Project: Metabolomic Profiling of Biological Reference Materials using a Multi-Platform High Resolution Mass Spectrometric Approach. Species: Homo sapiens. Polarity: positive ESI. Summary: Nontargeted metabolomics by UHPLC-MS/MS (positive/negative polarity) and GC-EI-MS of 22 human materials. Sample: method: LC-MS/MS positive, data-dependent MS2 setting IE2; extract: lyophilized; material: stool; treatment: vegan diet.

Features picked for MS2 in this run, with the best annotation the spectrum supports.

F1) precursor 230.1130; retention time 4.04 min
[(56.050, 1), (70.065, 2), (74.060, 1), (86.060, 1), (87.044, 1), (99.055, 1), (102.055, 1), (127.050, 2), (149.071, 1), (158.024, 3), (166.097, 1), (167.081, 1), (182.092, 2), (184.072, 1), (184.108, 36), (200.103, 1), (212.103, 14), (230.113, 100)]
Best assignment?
C9H16N3O4+; most likely C9H15N3O4 as [M+H]+. No structure assigned.
Peak formulas, by exact mass: 70.065 C4H8N+; 127.050 C5H7N2O2+; 182.092 C8H12N3O2+ (CH4O2 lost); 184.108 C8H14N3O2+ (CH2O2 lost); 212.103 C9H14N3O3+ (H2O lost); 230.113 precursor

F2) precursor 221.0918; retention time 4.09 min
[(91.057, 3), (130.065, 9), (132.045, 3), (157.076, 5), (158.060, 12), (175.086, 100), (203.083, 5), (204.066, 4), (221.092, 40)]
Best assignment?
C11H13N2O3+; most likely C11H12N2O3 as [M+H]+. No structure assigned.
Possible structures for C11H12N2O3 [M+H]+ (probability): Oxindolylalanine, NC(CC1C(=O)Nc2ccccc21)C(=O)O, p=0.38; O=C(O)C1CC2c3ccccc3NOC2N1, p=0.04; 2-(3-amino-2-oxo-3,4-dihydro-1H-quinolin-4-yl)acetic acid, NC1C(=O)Nc2ccccc2C1CC(=O)O, p=0.04; O=C(O)C1CC2(O)c3ccccc3NC2N1, p=0.03; other, p=0.51
Peak formulas, by exact mass: 130.065 C9H8N+ (C2H5NO3 lost); 157.076 C10H9N2+ (CH2O2 + H2O lost); 158.060 C10H8NO+ (CH5NO2 lost); 175.086 C10H11N2O+ (CH2O2 lost); 204.066 C11H10NO3+ (NH3 lost); 221.092 precursor

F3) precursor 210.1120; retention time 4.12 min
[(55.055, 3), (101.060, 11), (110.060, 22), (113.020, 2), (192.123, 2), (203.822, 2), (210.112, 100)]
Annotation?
The ion is C11H16NO3+.
Peak formulas, by exact mass: 55.055 C4H7+; 101.060 C5H9O2+; 110.060 C6H8NO+; 210.112 precursor

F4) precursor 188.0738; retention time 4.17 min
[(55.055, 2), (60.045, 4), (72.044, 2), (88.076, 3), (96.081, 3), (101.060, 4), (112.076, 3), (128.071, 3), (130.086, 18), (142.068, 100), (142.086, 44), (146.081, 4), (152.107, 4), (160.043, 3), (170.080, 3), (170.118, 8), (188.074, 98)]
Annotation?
Ion formula probably C8H14NO2S+. Class: Carboxylic acids and derivatives.
Peak formulas, by exact mass: 60.045 C2H6NO+; 130.086 C6H12NO2+ (C2H2S lost); 142.068 C7H12NS+ (CH2O2 lost); 142.086 C7H12NO2+ (CH2S lost); 188.074 precursor

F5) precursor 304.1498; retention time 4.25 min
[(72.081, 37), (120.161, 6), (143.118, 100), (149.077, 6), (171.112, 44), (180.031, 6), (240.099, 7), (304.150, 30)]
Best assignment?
C12H22N3O6+; most likely C12H21N3O6 as [M+H]+. No structure assigned.
Possible structures for C12H21N3O6 [M+H]+ (probability): Val-Ala-Asp, CC(NC(=O)C(N)C(C)C)C(=O)NC(CC(=O)O)C(=O)O, p=0.08; Ala-Val-Asp, CC(N)C(=O)NC(C(=O)NC(CC(=O)O)C(=O)O)C(C)C, p=0.03; other, p=0.89
Peak formulas, by exact mass: 72.081 C4H10N+; 143.118 C7H15N2O+; 171.112 C8H15N2O2+; 304.150 precursor

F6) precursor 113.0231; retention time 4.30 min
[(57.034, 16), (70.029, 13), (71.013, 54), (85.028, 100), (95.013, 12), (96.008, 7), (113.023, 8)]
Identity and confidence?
The ion is C5H5O3+.
Peak formulas, by exact mass: 57.034 C3H5O+ (C2O2 lost); 71.013 C3H3O2+ (C2H2O lost); 85.028 C4H5O2+ (CO lost); 95.013 C5H3O2+ (H2O lost); 113.023 precursor

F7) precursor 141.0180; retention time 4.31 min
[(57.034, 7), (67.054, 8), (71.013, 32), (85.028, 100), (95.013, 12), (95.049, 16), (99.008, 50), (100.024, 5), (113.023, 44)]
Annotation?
The ion is C6H5O4+.
Peak formulas, by exact mass: 57.034 C3H5O+ (C3O3 lost); 71.013 C3H3O2+ (C3H2O2 lost); 85.028 C4H5O2+ (C2O2 lost); 95.013 C5H3O2+ (CH2O2 lost); 99.008 C4H3O3+ (C2H2O lost); 113.023 C5H5O3+ (CO lost)

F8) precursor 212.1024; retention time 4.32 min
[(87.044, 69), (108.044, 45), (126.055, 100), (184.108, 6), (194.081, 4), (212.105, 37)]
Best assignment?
Ion formula probably C9H14N3O3+.
Peak formulas, by exact mass: 87.044 C4H7O2+; 108.044 C6H6NO+; 126.055 C6H8NO2+ (C3H6N2O lost); 184.108 C8H14N3O2+ (CO lost); 212.105 precursor
